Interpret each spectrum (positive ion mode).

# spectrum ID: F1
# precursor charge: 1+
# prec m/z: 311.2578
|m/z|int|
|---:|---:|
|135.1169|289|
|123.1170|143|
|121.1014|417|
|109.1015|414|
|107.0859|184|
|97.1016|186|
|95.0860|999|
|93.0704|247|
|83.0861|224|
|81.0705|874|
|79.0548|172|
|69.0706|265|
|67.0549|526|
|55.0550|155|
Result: The ion is C19H35O3+. Likely class: Fatty Acyls. Confidence 1.00. Elutes at 5.8 min.

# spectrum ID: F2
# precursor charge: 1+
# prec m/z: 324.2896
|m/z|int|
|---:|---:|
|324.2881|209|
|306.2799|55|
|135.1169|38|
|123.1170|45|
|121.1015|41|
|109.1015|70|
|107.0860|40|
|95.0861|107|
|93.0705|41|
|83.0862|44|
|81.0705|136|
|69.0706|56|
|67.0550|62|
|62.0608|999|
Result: [M+H]+ of NAE 18:2, C20H37NO2. Confidence 0.97. Elutes at 5.8 min.

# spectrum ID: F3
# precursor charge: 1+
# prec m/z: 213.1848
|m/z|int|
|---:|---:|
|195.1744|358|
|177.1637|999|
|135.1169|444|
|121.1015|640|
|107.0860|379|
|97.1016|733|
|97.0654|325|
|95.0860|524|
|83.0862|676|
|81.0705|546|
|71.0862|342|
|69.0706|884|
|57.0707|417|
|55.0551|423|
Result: The ion is C13H25O2+. Confidence 1.00. Elutes at 5.8 min.
Ranked candidates: 13-Hydroxytridecanoic acid, O=C(O)CCCCCCCCCCCCO as [M+H-H2O]+ (0.04) | delta-Tridecalactone, CCCCCCCCC1CCCC(=O)O1 as [M+H]+ (0.04) | 8-hydroxytridecanoic acid, CCCCCC(O)CCCCCCC(=O)O as [M+H-H2O]+ (0.03) | none of these (0.89)

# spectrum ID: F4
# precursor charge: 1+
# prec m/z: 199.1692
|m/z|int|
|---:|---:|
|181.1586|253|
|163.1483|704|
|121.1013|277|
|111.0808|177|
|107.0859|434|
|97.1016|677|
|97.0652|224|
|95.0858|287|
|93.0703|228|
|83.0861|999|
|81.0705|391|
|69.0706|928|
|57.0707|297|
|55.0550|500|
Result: The ion is C12H23O2+. Confidence 1.00. Elutes at 5.8 min.
Ranked candidates: 5-Dodecanolide, CCCCCCCC1CCCC(=O)O1 as [M+H]+ (0.30) | 3-hydroxylauric acid, CCCCCCCCCC(O)CC(=O)O as [M+H-H2O]+ (0.03) | none of these (0.67)

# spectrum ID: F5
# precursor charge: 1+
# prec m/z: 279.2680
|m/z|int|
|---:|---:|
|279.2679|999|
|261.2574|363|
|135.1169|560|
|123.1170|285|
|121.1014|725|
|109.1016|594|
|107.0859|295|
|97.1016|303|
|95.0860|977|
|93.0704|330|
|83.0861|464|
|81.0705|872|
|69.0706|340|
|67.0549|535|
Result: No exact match. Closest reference: FA 18:1 ([M+H-H2O]+ 265.2526), shifted by +14.0157 (+CH2). 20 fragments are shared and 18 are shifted. That gives C19H35O+. Most simply one more CH2 (methylated form or homolog), position undetermined. Elutes at 5.8 min.

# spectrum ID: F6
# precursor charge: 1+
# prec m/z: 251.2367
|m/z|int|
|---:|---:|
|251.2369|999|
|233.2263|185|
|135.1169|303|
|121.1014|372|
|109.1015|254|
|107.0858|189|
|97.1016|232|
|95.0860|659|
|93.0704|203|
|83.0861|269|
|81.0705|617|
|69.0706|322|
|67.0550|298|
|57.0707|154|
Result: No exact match. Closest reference: FA 18:1 ([M+H-H2O]+ 265.2526), shifted by -14.0157 (-CH2). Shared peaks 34, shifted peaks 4. Ion formula C17H31O+. Elutes at 5.9 min.

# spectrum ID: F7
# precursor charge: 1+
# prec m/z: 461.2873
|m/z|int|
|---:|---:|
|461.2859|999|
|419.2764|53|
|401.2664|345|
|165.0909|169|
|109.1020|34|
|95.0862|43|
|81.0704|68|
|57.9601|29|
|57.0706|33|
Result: Ion C25H42NaO6+, likely [M+Na]+ of C25H42O6; structure open. Confidence 0.94. Elutes at 5.9 min.

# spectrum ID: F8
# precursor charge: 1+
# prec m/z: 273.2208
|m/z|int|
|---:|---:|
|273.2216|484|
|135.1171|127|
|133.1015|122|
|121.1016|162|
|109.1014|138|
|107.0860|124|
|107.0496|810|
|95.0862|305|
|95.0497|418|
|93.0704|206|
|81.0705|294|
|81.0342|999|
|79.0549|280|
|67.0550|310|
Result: The ion is C19H29O+. Confidence 1.00. Elutes at 5.9 min.

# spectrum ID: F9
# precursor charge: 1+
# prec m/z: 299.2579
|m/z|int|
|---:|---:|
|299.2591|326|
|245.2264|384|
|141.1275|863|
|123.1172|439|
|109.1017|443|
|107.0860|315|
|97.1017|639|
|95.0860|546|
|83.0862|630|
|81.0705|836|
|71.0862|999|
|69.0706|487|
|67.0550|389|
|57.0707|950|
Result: The ion is C18H35O3+. Confidence 1.00. Elutes at 5.9 min.

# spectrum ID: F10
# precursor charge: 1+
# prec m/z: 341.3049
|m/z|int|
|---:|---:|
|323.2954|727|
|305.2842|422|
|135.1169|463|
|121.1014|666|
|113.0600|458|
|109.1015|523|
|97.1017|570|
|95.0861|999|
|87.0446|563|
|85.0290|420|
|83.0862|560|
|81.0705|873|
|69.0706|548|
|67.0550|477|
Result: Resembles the [M+H]+ spectrum of FA 22:1 (m/z 339.3258); the precursor differs by +O -CH2. (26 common, 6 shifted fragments) So [M+H]+ of C21H40O3. The link is tentative. Elutes at 6.0 min.

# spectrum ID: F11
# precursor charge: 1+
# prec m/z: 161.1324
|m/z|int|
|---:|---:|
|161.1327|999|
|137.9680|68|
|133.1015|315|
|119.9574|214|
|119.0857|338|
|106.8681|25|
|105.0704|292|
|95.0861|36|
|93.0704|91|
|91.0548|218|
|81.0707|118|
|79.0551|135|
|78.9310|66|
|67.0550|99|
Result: The ion is C12H17+. Confidence 1.00. Elutes at 6.0 min.

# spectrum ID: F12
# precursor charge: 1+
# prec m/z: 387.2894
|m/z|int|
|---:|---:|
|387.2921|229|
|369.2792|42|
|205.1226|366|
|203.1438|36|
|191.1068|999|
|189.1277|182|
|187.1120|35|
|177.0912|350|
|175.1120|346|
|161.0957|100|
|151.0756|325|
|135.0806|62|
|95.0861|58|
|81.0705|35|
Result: Tentative composition C25H39O3+. Confidence 0.89. Elutes at 6.1 min.

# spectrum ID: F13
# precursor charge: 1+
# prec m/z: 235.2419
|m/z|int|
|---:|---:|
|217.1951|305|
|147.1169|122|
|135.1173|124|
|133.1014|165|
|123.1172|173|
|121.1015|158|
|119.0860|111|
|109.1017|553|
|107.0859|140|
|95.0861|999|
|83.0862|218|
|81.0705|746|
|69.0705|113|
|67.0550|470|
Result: The ion is C17H31+. Confidence 1.00. Elutes at 6.2 min.
Ranked candidates: heptadeca-8,10-dien-7-ol, CCCCCCC=CC=CC(O)CCCCCC as [M+H-H2O]+ (0.06) | heptadeca-9,11-dien-8-ol, CCCCCC=CC=CC(O)CCCCCCC as [M+H-H2O]+ (0.06) | heptadeca-7,9-dien-6-ol, CCCCCCCC=CC=CC(O)CCCCC as [M+H-H2O]+ (0.06) | 3Z,6Z,9Z-Heptadecatriene, CCC=CCC=CCC=CCCCCCCC as [M+H]+ (0.06) | none of these (0.76)

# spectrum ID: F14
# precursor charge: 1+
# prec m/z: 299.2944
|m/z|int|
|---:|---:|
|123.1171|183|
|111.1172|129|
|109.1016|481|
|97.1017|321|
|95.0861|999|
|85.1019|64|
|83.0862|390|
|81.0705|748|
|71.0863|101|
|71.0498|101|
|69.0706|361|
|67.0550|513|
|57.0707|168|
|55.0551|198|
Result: Ion C19H39O2+, likely [M+H]+ of C19H38O2; structure open. Confidence 0.86. Elutes at 6.2 min.
Ranked candidates for C19H38O2 [M+H]+: nonadec-10-ene-1,2-diol, CCCCCCCCC=CCCCCCCCC(O)CO (0.07) | 10-hydroxynonadecan-2-one, CCCCCCCCCC(O)CCCCCCCC(C)=O (0.05) | none of these (0.88)

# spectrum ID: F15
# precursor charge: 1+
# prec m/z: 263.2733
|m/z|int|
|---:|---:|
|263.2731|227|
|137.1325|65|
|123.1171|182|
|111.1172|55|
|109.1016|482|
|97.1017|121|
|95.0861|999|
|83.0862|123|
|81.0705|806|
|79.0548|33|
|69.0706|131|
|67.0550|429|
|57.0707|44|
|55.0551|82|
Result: The ion is C19H35+. Confidence 0.99. Elutes at 6.2 min.

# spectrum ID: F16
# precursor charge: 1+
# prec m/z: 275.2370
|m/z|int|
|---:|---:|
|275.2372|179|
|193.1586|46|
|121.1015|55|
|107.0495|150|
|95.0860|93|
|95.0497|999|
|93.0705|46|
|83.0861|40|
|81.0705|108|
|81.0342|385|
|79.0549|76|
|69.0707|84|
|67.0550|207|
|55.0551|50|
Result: The ion is C19H31O+. Confidence 0.99. Elutes at 6.2 min.

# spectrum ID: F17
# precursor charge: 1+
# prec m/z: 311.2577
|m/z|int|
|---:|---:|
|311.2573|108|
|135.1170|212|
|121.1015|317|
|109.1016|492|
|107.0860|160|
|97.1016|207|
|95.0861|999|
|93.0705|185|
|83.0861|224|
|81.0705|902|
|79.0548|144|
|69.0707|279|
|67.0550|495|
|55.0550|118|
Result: The ion is C19H35O3+. Likely class: Fatty Acyls. Confidence 1.00. Elutes at 6.3 min.

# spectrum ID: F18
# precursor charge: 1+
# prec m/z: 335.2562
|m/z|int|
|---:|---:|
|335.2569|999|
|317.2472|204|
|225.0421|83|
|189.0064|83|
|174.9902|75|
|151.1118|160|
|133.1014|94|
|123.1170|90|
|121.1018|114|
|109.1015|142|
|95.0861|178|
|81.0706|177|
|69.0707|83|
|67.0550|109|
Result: The ion is C21H35O3+. Confidence 1.00. Elutes at 6.3 min.

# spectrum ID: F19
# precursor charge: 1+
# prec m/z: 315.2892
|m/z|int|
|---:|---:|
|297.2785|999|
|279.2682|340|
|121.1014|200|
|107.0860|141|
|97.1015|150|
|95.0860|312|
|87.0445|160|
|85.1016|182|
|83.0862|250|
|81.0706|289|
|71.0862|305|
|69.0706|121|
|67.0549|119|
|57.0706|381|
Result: Ion C19H39O3+, likely [M+H]+ of C19H38O3; structure open. Likely class: Fatty Acyls. Confidence 0.95. Elutes at 6.3 min.
Ranked candidates for C19H38O3 [M+H]+: 1,2-dihydroxynonadecan-4-one, CCCCCCCCCCCCCCCC(=O)CC(O)CO (0.45) | none of these (0.55)

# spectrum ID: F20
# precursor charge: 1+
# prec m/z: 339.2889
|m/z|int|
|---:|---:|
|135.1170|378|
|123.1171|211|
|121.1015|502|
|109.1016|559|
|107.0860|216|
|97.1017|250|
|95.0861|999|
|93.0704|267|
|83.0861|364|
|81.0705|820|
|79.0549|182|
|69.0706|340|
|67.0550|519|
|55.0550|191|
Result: Ion C21H39O3+, likely [M+H-H2O]+ of C21H40O4; structure open. Likely class: Glycerolipids. Confidence 0.96. Elutes at 6.3 min.

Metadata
Sample origin: Homo sapiens
Instrument: Q Exactive
Study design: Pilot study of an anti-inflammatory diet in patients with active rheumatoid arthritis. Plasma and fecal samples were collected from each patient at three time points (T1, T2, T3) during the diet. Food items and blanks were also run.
Clinical group: rheumatoid arthritis
Treatment: anti-inflammatory diet
Material: feces
Extract: methanol-water (1:1)
Method: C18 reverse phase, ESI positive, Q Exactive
Time: visit T1
Study: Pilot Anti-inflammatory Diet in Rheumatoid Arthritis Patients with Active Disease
Tags: rheumatoid arthritis, diet
